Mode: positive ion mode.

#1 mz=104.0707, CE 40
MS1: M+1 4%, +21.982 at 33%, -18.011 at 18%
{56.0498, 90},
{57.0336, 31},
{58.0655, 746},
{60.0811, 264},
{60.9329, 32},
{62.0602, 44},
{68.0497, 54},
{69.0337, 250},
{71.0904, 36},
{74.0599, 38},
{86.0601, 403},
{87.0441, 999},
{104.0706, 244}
C4H10NO2+; most likely C4H9NO2 as [M+H]+. No structure assigned. It comes off at 12.6 min.
Peak assignments: 104.0706 C4H10NO2+ (precursor); 87.0441 C4H7O2+ (NH3 lost); 86.0601 C4H8NO+ (H2O lost); 69.0337 C4H5O+ (H2O + NH3 lost); 68.0497 C4H6N+ (2 H2O lost); 62.0602 C2H8NO+ (C2H2O lost); 60.0811 C3H10N+ (CO2 lost); 58.0655 C3H8N+ (CH2O2 lost); 56.0498 C3H6N+ (CH4O2 lost)

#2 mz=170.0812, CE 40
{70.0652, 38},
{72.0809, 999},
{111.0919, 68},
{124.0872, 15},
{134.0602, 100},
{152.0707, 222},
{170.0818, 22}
C8H12NO3+; most likely C8H11NO3 as [M+H]+. No structure assigned. It comes off at 12.5 min.
Peak assignments: 170.0818 C8H12NO3+ (precursor); 152.0707 C8H10NO2+ (H2O lost); 134.0602 C8H8NO+ (2 H2O lost); 72.0809 C4H10N+ (C4H2O3 lost)

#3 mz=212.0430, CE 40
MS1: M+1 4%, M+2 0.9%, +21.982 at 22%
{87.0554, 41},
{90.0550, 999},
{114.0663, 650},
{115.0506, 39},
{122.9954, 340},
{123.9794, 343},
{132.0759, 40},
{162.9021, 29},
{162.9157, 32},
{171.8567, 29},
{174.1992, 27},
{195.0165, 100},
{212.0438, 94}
[M+H]+, C4H10N3O5P, CN(CC(=O)O)C(=N)NP(=O)(O)O, Phosphocreatine [level 2]. Belongs to Organic acids and derivatives > Carboxylic acids and derivatives. It comes off at 12.9 min.
Peak assignments: 212.0438 C4H11N3O5P+ (precursor); 195.0165 C4H8N2O5P+ (NH3 lost); 132.0759 C4H10N3O2+ (HPO3 lost); 123.9794 CH3NO4P+ (C3H8N2O lost); 115.0506 C4H7N2O2+ (H4NO3P lost); 114.0663 C4H8N3O+ (H3PO4 lost); 90.0550 C3H8NO2+; 87.0554 C3H7N2O+

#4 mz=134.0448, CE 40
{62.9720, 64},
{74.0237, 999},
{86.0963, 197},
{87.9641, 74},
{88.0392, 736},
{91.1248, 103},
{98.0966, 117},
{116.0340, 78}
C4H7NO4, seen as [M+H]+; assigned to Aspartic acid, NC(CC(=O)O)C(=O)O. It comes off at 12.9 min.
Structure candidates for C4H7NO4 [M+H]+, most likely first: Aspartic acid, NC(CC(=O)O)C(=O)O 0.94; not listed 0.06
Peak assignments: 116.0340 C4H6NO3+ (H2O lost); 88.0392 C3H6NO2+ (CH2O2 lost); 74.0237 C2H4NO2+ (C2H4O2 lost)

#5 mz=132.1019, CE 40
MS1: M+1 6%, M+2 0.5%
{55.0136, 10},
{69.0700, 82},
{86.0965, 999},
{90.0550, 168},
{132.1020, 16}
C6H14NO2+; most likely C6H13NO2 as [M+H]+. No structure assigned. It comes off at 12.9 min.
Structure candidates for C6H13NO2 [M+H]+, most likely first: Leucine, CC(C)CC(N)C(=O)O 0.28; Isoleucine, CCC(C)C(N)C(=O)O 0.06; not listed 0.66
Peak assignments: 132.1020 C6H14NO2+ (precursor); 90.0550 C3H8NO2+ (C3H6 lost); 86.0965 C5H12N+ (CH2O2 lost); 69.0700 C5H9+ (CH5NO2 lost)

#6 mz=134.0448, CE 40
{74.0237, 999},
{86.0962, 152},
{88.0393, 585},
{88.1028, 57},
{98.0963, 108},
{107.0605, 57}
C4H7NO4, seen as [M+H]+; assigned to Aspartic acid, NC(CC(=O)O)C(=O)O. Likely class: Carboxylic acids and derivatives. It comes off at 12.4 min.
Structure candidates for C4H7NO4 [M+H]+, most likely first: Aspartic acid, NC(CC(=O)O)C(=O)O 0.95; not listed 0.05
Peak assignments: 88.0393 C3H6NO2+ (CH2O2 lost); 74.0237 C2H4NO2+ (C2H4O2 lost)

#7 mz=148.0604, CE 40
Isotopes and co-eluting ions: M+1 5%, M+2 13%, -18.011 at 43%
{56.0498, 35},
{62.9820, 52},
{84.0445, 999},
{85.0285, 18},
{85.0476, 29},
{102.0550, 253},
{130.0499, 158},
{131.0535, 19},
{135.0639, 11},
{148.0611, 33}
Level 2: glutamic acid | C5H9NO4 | [M+H]+ | NC(CCC(=O)O)C(=O)O. Class: Organic acids and derivatives / Carboxylic acids and derivatives. It comes off at 12.1 min.
Peak assignments: 148.0611 C5H10NO4+ (precursor); 130.0499 C5H8NO3+ (H2O lost); 102.0550 C4H8NO2+ (CH2O2 lost); 85.0285 C4H5O2+ (CH5NO2 lost); 84.0445 C4H6NO+ (CH2O2 + H2O lost); 56.0498 C3H6N+ (C2H4O4 lost)

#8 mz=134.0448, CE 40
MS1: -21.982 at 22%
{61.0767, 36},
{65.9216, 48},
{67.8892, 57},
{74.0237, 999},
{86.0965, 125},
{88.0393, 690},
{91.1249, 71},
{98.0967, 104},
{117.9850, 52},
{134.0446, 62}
C4H7NO4, seen as [M+H]+; assigned to Aspartic acid, NC(CC(=O)O)C(=O)O. It comes off at 12.2 min.
Structure candidates for C4H7NO4 [M+H]+, most likely first: Aspartic acid, NC(CC(=O)O)C(=O)O 0.94; not listed 0.06
Peak assignments: 134.0446 C4H8NO4+ (precursor); 88.0393 C3H6NO2+ (CH2O2 lost); 74.0237 C2H4NO2+ (C2H4O2 lost)

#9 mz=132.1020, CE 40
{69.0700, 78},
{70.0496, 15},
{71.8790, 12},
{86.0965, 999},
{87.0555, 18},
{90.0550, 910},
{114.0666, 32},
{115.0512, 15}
C6H14NO2+; most likely C6H13NO2 as [M+H]+. No structure assigned. It comes off at 12.5 min.
Structure candidates for C6H13NO2 [M+H]+, most likely first: Leucine, CC(C)CC(N)C(=O)O 0.27; Isoleucine, CCC(C)C(N)C(=O)O 0.06; not listed 0.67
Peak assignments: 90.0550 C3H8NO2+ (C3H6 lost); 86.0965 C5H12N+ (CH2O2 lost); 69.0700 C5H9+ (CH5NO2 lost)

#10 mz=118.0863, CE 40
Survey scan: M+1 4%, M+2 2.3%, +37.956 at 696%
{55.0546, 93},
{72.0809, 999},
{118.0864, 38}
Ion formula C5H12NO2+; adduct and structure open. Likely class: Carboxylic acids and derivatives. It comes off at 12.7 min.
Peak assignments: 118.0864 C5H12NO2+ (precursor); 72.0809 C4H10N+ (CH2O2 lost); 55.0546 C4H7+ (CH5NO2 lost)

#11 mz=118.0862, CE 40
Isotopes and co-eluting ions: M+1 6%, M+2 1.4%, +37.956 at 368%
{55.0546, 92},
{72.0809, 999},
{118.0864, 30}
Ion formula C5H12NO2+; adduct and structure open. Likely class: Carboxylic acids and derivatives. It comes off at 12.9 min.
Peak assignments: 118.0864 C5H12NO2+ (precursor); 72.0809 C4H10N+ (CH2O2 lost); 55.0546 C4H7+ (CH5NO2 lost)

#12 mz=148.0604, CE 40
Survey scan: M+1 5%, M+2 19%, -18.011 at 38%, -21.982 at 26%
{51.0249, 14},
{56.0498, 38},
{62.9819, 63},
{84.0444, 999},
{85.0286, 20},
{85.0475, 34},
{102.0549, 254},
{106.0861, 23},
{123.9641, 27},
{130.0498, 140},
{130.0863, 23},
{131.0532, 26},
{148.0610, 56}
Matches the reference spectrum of glutamic acid. Formula C5H9NO4, ion [M+H]+, structure NC(CCC(=O)O)C(=O)O. It comes off at 13.0 min.
Peak assignments: 148.0610 C5H10NO4+ (precursor); 130.0498 C5H8NO3+ (H2O lost); 102.0549 C4H8NO2+ (CH2O2 lost); 85.0286 C4H5O2+ (CH5NO2 lost); 84.0444 C4H6NO+ (CH2O2 + H2O lost); 56.0498 C3H6N+ (C2H4O4 lost)

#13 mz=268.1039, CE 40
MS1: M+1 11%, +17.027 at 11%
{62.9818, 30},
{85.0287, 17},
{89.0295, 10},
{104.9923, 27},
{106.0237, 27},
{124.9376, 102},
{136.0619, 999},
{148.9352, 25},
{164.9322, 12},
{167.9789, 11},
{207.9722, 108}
Ion formula C10H14N5O4+; adduct and structure open. It comes off at 13.0 min.
Structure candidates for C10H13N5O4 [M+H]+, most likely first: Adenosine, Nc1ncnc2c1ncn2C1OC(CO)C(O)C1O 0.30; 2-(hydroxymethyl)-5-(2-imino-1H-purin-9-yl)oxolane-3,4-diol, N=c1nc2c(c[nH]1)ncn2C1OC(CO)C(O)C1O 0.06; not listed 0.64
Peak assignments: 136.0619 C5H6N5+

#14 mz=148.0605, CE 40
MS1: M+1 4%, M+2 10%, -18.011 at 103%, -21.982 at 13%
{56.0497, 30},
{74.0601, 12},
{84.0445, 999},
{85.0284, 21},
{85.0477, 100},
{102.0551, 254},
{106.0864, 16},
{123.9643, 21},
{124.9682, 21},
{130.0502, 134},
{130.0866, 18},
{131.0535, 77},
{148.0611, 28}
C5H9NO4, seen as [M+H]+. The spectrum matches glutamic acid, NC(CCC(=O)O)C(=O)O (MSI level 2). Class: Carboxylic acids and derivatives. It comes off at 12.5 min.
Peak assignments: 148.0611 C5H10NO4+ (precursor); 130.0502 C5H8NO3+ (H2O lost); 102.0551 C4H8NO2+ (CH2O2 lost); 85.0284 C4H5O2+ (CH5NO2 lost); 84.0445 C4H6NO+ (CH2O2 + H2O lost); 56.0497 C3H6N+ (C2H4O4 lost)

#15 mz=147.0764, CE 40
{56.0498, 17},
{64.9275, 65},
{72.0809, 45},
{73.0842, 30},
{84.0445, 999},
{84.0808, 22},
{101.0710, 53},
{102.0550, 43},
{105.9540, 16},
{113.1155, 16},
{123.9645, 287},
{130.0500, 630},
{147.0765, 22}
C5H10N2O3, seen as [M+H]+; assigned to Glutamine, NC(=O)CCC(N)C(=O)O. Likely class: Carboxylic acids and derivatives. It comes off at 12.5 min.
Structure candidates for C5H10N2O3 [M+H]+, most likely first: Glutamine, NC(=O)CCC(N)C(=O)O 0.92; not listed 0.08
Peak assignments: 147.0765 C5H11N2O3+ (precursor); 130.0500 C5H8NO3+ (NH3 lost); 102.0550 C4H8NO2+ (CH3NO lost); 101.0710 C4H9N2O+ (CH2O2 lost); 84.0445 C4H6NO+ (CH5NO2 lost); 72.0809 C4H10N+ (CHNO3 lost)

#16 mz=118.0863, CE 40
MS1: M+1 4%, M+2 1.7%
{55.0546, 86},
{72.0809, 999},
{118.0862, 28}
Ion formula C5H12NO2+; adduct and structure open. Likely class: Carboxylic acids and derivatives. It comes off at 12.3 min.
Peak assignments: 118.0862 C5H12NO2+ (precursor); 72.0809 C4H10N+ (CH2O2 lost); 55.0546 C4H7+ (CH5NO2 lost)

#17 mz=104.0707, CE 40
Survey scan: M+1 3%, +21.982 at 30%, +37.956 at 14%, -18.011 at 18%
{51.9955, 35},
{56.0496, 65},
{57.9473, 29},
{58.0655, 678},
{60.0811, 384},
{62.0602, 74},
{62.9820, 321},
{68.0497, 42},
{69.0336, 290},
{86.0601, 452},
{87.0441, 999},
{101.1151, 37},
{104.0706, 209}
C4H10NO2+; most likely C4H9NO2 as [M+H]+. No structure assigned. It comes off at 12.4 min.
Peak assignments: 104.0706 C4H10NO2+ (precursor); 87.0441 C4H7O2+ (NH3 lost); 86.0601 C4H8NO+ (H2O lost); 69.0336 C4H5O+ (H2O + NH3 lost); 68.0497 C4H6N+ (2 H2O lost); 62.0602 C2H8NO+ (C2H2O lost); 60.0811 C3H10N+ (CO2 lost); 58.0655 C3H8N+ (CH2O2 lost); 56.0496 C3H6N+ (CH4O2 lost)

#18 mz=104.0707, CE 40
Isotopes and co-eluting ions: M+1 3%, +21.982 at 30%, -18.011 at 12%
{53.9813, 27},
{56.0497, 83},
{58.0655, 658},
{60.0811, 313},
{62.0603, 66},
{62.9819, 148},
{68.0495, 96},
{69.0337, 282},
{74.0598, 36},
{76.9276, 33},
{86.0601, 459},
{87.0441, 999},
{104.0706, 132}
C4H10NO2+; most likely C4H9NO2 as [M+H]+. No structure assigned. It comes off at 12.2 min.
Peak assignments: 104.0706 C4H10NO2+ (precursor); 87.0441 C4H7O2+ (NH3 lost); 86.0601 C4H8NO+ (H2O lost); 69.0337 C4H5O+ (H2O + NH3 lost); 68.0495 C4H6N+ (2 H2O lost); 62.0603 C2H8NO+ (C2H2O lost); 60.0811 C3H10N+ (CO2 lost); 58.0655 C3H8N+ (CH2O2 lost); 56.0497 C3H6N+ (CH4O2 lost)

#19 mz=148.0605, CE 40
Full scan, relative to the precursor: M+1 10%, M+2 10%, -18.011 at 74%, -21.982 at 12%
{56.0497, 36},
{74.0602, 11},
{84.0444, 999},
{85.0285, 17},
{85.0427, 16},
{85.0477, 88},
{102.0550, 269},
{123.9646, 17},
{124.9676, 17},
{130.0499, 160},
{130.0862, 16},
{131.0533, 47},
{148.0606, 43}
Neutral formula C5H9NO4 ([M+H]+); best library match glutamic acid, SMILES NC(CCC(=O)O)C(=O)O. It comes off at 12.7 min.
Peak assignments: 148.0606 C5H10NO4+ (precursor); 130.0499 C5H8NO3+ (H2O lost); 102.0550 C4H8NO2+ (CH2O2 lost); 85.0285 C4H5O2+ (CH5NO2 lost); 84.0444 C4H6NO+ (CH2O2 + H2O lost); 56.0497 C3H6N+ (C2H4O4 lost)

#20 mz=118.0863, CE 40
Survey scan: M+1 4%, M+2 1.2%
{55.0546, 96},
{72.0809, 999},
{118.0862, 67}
Ion formula C5H12NO2+; adduct and structure open. Likely class: Carboxylic acids and derivatives. It comes off at 12.5 min.
Peak assignments: 118.0862 C5H12NO2+ (precursor); 72.0809 C4H10N+ (CH2O2 lost); 55.0546 C4H7+ (CH5NO2 lost)

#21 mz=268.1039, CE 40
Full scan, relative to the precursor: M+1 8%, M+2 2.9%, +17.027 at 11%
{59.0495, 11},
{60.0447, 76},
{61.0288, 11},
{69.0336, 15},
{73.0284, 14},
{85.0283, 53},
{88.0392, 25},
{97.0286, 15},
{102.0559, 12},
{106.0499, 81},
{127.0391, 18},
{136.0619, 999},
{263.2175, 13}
C10H14N5O4+; most likely C10H13N5O4 as [M+H]+. No structure assigned. It comes off at 12.6 min.
Structure candidates for C10H13N5O4 [M+H]+, most likely first: Adenosine, Nc1ncnc2c1ncn2C1OC(CO)C(O)C1O 0.26; 2-(hydroxymethyl)-5-(2-imino-1H-purin-9-yl)oxolane-3,4-diol, N=c1nc2c(c[nH]1)ncn2C1OC(CO)C(O)C1O 0.05; not listed 0.69
Peak assignments: 136.0619 C5H6N5+; 106.0499 C3H8NO3+; 85.0283 C4H5O2+; 60.0447 C2H6NO+

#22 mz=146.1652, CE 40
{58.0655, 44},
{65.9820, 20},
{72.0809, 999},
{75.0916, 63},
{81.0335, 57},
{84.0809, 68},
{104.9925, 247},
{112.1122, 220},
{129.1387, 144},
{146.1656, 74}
Neutral formula C7H19N3 ([M+H]+); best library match spermidine, SMILES NCCCCNCCCN. Belongs to Organic nitrogen compounds > Organonitrogen compounds. It comes off at 12.3 min.
Peak assignments: 146.1656 C7H20N3+ (precursor); 129.1387 C7H17N2+ (NH3 lost); 75.0916 C3H11N2+ (C4H9N lost); 72.0809 C4H10N+ (C3H10N2 lost); 58.0655 C3H8N+ (C4H12N2 lost)

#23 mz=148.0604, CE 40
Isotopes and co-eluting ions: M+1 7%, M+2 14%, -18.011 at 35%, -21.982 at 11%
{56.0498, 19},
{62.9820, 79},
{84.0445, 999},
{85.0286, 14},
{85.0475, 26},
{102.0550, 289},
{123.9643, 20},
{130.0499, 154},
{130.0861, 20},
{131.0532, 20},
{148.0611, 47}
[M+H]+, C5H9NO4, NC(CCC(=O)O)C(=O)O, glutamic acid [level 2]. Compound class: Organic acids and derivatives > Carboxylic acids and derivatives. It comes off at 12.3 min.
Peak assignments: 148.0611 C5H10NO4+ (precursor); 130.0499 C5H8NO3+ (H2O lost); 102.0550 C4H8NO2+ (CH2O2 lost); 85.0286 C4H5O2+ (CH5NO2 lost); 84.0445 C4H6NO+ (CH2O2 + H2O lost); 56.0498 C3H6N+ (C2H4O4 lost)

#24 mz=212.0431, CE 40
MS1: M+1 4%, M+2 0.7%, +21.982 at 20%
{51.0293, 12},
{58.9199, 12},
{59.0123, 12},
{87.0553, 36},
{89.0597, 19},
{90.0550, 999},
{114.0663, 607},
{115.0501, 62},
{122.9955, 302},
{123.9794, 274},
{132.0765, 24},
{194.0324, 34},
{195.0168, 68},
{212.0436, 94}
Phosphocreatine, C4H10N3O5P, [M+H]+, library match (level 2). SMILES CN(CC(=O)O)C(=N)NP(=O)(O)O. Class: Carboxylic acids and derivatives. It comes off at 12.5 min.
Peak assignments: 212.0436 C4H11N3O5P+ (precursor); 195.0168 C4H8N2O5P+ (NH3 lost); 194.0324 C4H9N3O4P+ (H2O lost); 132.0765 C4H10N3O2+ (HPO3 lost); 123.9794 CH3NO4P+ (C3H8N2O lost); 115.0501 C4H7N2O2+ (H4NO3P lost); 114.0663 C4H8N3O+ (H3PO4 lost); 90.0550 C3H8NO2+; 87.0553 C3H7N2O+

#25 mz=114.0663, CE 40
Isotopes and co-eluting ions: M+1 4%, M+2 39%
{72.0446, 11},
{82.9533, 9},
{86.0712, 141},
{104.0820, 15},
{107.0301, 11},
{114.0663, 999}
Ion formula C4H8N3O+; adduct and structure open. Possibly formed in the source. It comes off at 12.6 min.
Peak assignments: 114.0663 C4H8N3O+ (precursor); 86.0712 C3H8N3+ (CO lost); 72.0446 C3H6NO+ (CH2N2 lost)

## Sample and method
Source: Mus musculus
Instrument: Thermo Q Exactive Plus Orbitrap
Preparation in this study: BMDMs extracted with cold 80:20 methanol/water; HILIC XBridge Amide column, pH 9 ammonium acetate/hydroxide and acetonitrile gradient; Q Exactive, positive/negative polarity switching, data-dependent MS2.
Treatment: IL-4
Material: bone marrow-derived macrophages
Dose: 20 ng/mL
Genotype: wild type
Time: 16 hours
Study: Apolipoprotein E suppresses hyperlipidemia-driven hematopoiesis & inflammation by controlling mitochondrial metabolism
